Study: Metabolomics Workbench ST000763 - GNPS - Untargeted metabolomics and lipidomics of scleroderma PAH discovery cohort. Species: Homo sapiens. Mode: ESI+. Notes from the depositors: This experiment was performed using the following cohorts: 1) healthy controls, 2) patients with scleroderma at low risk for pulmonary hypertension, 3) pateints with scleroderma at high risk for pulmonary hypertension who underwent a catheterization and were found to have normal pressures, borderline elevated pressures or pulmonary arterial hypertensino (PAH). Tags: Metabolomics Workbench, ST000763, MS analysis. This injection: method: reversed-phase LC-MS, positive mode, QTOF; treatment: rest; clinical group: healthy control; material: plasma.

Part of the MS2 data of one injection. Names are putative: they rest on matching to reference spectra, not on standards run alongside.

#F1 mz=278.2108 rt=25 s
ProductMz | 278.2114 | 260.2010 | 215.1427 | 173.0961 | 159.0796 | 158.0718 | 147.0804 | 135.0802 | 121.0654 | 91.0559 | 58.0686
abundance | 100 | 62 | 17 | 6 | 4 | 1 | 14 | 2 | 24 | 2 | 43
ion | C17H28NO2+ (precursor) | C17H26NO+ (H2O lost) | C15H19O+ (C2H9NO lost) | - | - | - | C10H11O+ (C7H17NO lost) | C9H11O+ (C8H17NO lost) | C8H9O+ (C9H19NO lost) | - | -
What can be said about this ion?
Venlafaxine, C17H27NO2, [M+H]+, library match (level 2). SMILES COc1ccc(C(CN(C)C)C2(O)CCCCC2)cc1. Belongs to Benzenoids / Phenol ethers.

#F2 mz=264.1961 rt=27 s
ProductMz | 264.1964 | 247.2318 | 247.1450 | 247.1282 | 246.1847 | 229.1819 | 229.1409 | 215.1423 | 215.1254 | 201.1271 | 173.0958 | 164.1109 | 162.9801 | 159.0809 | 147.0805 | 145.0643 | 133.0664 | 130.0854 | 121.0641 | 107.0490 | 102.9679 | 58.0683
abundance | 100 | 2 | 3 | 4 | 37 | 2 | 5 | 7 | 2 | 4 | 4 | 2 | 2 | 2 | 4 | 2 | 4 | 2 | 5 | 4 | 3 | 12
ion | C16H26NO2+ (precursor) | - | - | - | C16H24NO+ (H2O lost) | - | - | - | - | C14H17O+ (C2H9NO lost) | - | - | - | - | C10H11O+ (C6H15NO lost) | C10H9O+ (C6H17NO lost) | - | - | C8H9O+ (C8H17NO lost) | C7H7O+ (C9H19NO lost) | - | -
Which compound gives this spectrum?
C16H26NO2+; most likely C16H25NO2 as [M+H]+. No structure assigned. Confidence 0.90.
Ranked candidates for C16H25NO2 [M+H]+: 0.28 N-Desmethylvenlafaxine, CNCC(c1ccc(OC)cc1)C1(O)CCCCC1 | 0.11 Desvenlafaxine, CN(C)CC(c1ccc(O)cc1)C1(O)CCCCC1 | 0.61 other

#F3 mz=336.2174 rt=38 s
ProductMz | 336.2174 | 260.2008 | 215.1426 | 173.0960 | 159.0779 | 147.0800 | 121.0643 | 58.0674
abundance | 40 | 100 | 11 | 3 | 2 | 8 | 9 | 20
ion | C19H30NO4+ (precursor) | C17H26NO+ (C2H4O3 lost) | C15H19O+ (C4H11NO3 lost) | - | - | C10H11O+ (C9H19NO3 lost) | C8H9O+ | -
Identity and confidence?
C19H30NO4+; most likely C19H29NO4 as [M+H]+. No structure assigned. Likely class: Phenol ethers. Confidence 0.96.

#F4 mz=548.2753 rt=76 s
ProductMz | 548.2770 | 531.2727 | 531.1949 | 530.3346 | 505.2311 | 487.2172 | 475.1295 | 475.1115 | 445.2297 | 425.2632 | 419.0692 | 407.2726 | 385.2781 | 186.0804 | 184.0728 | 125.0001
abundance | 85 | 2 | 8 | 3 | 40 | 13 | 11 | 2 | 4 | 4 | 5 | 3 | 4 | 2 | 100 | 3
ion | C27H44NNaO7P+ (precursor) | - | - | - | C25H39NaO7P+ (C2H5N lost) | - | - | - | - | - | - | - | - | - | - | -
Identity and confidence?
Composition C27H44NNaO7P+; not identified further. Likely class: Glycerophospholipids. This ion alone may not settle the call. Confidence 0.98.

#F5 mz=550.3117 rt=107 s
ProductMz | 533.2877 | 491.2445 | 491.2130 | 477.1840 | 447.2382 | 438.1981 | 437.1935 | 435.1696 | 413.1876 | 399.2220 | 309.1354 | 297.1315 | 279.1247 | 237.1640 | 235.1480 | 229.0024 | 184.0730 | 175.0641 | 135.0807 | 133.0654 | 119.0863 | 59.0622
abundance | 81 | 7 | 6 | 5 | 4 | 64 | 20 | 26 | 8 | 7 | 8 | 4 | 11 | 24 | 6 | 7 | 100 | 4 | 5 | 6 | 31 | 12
ion | C23H42ClN6O6+ (NH3 lost) | - | - | - | C20H36ClN4O5+ (C3H9N3O lost) | C16H31ClN6O6+• | C16H30ClN6O6+ (C7H15N lost) | - | - | - | - | - | - | C18H21+ | C18H19+ | - | - | C7H12ClN2O+ | C9H11O+ | C9H9O+ | C9H11+ | -
Annotation?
Precursor ion composition C23H45ClN7O6+; no structure assigned.

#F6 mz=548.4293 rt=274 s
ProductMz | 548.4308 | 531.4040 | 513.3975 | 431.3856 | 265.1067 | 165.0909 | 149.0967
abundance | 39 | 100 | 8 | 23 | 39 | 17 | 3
ion | C33H58NO5+ (precursor) | C33H55O5+ (NH3 lost) | C33H53O4+ (H2O + NH3 lost) | - | C14H17O5+ | C10H13O2+ | -
What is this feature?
vitamin e succinate, Cc1c(C)c2c(c(C)c1OC(=O)CCC(=O)O)CCC(C)(CCCC(C)CCCC(C)CCCC(C)C)O2 or a close isomer (C33H54O5, [M+NH4]+). Likely class: Prenol lipids. Confidence 0.91.
Ranked candidates for C33H54O5 [M+NH4]+: 0.91 vitamin e succinate, Cc1c(C)c2c(c(C)c1OC(=O)CCC(=O)O)CCC(C)(CCCC(C)CCCC(C)CCCC(C)C)O2 | 0.09 other

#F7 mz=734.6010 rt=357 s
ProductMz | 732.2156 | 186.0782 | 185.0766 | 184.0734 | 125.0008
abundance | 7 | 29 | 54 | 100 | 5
ion | - | - | - | C5H15NO4P+ | C2H6O4P+
Annotation?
Lipid: PC O-33:0 (C41H84NO7P, [M+H]+).

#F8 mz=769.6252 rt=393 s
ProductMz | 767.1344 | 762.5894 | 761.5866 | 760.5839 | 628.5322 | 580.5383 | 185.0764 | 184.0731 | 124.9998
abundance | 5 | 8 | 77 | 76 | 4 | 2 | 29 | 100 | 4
ion | - | - | - | - | - | - | - | C5H15NO4P+ | C2H6O4P+
What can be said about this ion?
Precursor ion composition C44H86N2O6P+; no structure assigned.

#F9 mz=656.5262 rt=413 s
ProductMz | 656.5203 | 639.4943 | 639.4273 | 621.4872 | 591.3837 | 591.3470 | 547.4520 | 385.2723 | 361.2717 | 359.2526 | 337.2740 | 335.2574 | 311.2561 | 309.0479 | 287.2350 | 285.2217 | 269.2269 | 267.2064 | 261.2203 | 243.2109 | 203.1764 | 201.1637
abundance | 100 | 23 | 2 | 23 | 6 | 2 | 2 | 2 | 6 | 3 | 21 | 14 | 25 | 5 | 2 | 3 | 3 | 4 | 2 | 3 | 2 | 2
ion | C41H70NO5+ (precursor) | - | - | C41H65O4+ (H2O + NH3 lost) | - | - | C38H59O2+ (C3H11NO3 lost) | - | - | - | C21H37O3+ | C21H35O3+ | - | - | - | C20H29O+ | C20H29+ | - | - | C18H27+ | - | C15H21+
Identity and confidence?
Level 3: DG 38:7 | C41H66O5 | [M+NH4]+. Only the total of carbons and double bonds is known.

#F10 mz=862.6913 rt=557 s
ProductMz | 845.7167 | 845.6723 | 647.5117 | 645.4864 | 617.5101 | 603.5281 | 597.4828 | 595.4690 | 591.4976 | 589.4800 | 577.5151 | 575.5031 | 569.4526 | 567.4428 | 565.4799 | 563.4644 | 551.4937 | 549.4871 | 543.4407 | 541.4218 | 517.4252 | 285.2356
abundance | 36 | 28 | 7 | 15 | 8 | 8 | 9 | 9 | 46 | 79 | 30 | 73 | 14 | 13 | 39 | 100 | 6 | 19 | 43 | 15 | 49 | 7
ion | - | - | - | C43H65O4+ | - | - | - | - | C37H67O5+ | - | - | C37H67O4+ | - | C37H59O4+ | - | - | - | C35H65O4+ | C35H59O4+ | - | C33H57O4+ | -
Best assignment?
Lipid: TG 52:9 (C55H88O6, [M+NH4]+). Sum composition; the individual chains are not resolved.

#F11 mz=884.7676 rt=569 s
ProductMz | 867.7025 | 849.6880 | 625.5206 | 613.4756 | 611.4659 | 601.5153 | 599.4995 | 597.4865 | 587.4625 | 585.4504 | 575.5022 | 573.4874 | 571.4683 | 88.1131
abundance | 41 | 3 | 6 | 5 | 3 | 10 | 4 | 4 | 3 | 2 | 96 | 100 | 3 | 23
ion | - | - | C41H69O4+ | - | - | - | - | C39H65O4+ | - | - | C37H67O4+ | C37H65O4+ | - | -
Annotation?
Composition C56H102NO6+; not identified further. Likely class: Glycerolipids. Confidence 0.99.

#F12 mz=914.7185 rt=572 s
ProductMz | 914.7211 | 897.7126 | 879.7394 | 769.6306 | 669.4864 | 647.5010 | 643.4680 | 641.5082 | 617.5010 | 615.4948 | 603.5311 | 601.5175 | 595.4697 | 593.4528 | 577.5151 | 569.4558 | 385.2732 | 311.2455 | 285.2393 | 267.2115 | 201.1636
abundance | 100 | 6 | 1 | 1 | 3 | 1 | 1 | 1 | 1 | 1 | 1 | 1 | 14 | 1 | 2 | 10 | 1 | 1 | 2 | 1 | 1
ion | C59H96NO6+ (precursor) | - | - | C56H81O+ (C3H15NO5 lost) | C45H65O4+ | - | - | - | - | - | - | C39H69O4+ | - | - | - | C37H61O4+ | C25H37O3+ | - | - | C20H27+ | C15H21+
Best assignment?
Lipid: TG 56:11 (C59H92O6, [M+NH4]+).

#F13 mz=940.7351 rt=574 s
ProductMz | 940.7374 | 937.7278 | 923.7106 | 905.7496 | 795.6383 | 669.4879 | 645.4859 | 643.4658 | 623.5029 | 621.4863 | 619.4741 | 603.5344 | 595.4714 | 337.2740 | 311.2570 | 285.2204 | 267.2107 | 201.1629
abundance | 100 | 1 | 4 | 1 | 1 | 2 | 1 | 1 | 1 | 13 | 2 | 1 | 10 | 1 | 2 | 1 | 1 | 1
ion | C61H98NO6+ (precursor) | - | C61H95O6+ (NH3 lost) | - | - | C45H65O4+ | C43H65O4+ | - | C41H67O4+ | C41H65O4+ | C41H63O4+ | C39H71O4+ | C39H63O4+ | C21H37O3+ | - | C20H29O+ | C20H27+ | -
What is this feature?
[M+NH4]+ of TG 58:12, C61H94O6 (rule-based lipid annotation).

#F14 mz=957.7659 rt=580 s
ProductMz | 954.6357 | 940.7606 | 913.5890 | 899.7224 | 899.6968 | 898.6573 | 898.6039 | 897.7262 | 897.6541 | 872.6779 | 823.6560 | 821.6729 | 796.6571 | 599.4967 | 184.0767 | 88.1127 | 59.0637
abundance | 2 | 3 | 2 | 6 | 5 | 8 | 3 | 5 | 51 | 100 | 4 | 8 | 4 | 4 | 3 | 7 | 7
ion | - | - | - | C58H95N2O5+ (C3H6O lost) | - | - | - | - | - | C56H90NO6+ (C5H11N lost) | - | - | - | C41H63N2O+ | - | C5H14N+ | -
Annotation?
Composition C61H101N2O6+; not identified further. This ion alone may not settle the call. Confidence 0.95.

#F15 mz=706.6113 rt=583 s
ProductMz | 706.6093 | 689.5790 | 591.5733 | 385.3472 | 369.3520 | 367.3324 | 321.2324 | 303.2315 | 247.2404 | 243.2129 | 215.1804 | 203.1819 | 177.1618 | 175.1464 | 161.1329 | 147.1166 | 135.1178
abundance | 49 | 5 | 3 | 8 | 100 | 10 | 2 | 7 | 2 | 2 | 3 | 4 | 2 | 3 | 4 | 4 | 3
ion | C47H80NO3+ (precursor) | - | - | C27H45O+ | C27H45+ | - | - | C20H31O2+ | - | - | - | - | - | - | C12H17+ | - | -
Annotation?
Lipid CE 20:4;O (C47H76O3, [M+NH4]+); chains and positions are not fixed. Confidence 0.95.

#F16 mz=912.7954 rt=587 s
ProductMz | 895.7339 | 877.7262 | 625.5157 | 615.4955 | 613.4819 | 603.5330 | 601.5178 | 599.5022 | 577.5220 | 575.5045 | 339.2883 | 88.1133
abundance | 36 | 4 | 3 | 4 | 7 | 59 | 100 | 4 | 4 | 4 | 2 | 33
ion | - | - | - | - | C39H65O5+ | C39H71O4+ | C39H69O4+ | - | - | C37H67O4+ | - | -
What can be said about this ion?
Composition C58H106NO6+; not identified further. Likely class: Glycerolipids. Confidence 0.98.

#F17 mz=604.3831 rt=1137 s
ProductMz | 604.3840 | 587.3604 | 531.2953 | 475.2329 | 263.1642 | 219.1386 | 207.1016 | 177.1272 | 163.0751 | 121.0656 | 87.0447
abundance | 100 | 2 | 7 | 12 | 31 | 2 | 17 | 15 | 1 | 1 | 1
ion | C34H54NO8+ (precursor) | C34H51O8+ (NH3 lost) | C30H43O8+ (C4H11N lost) | C26H35O8+ (C8H19N lost) | C16H23O3+ | C14H19O2+ | C12H15O3+ | C12H17O+ | C10H11O2+ | - | -
Which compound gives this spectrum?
Composition C34H54NO8+; not identified further. Likely class: Benzene and substituted derivatives. Confidence 0.98.
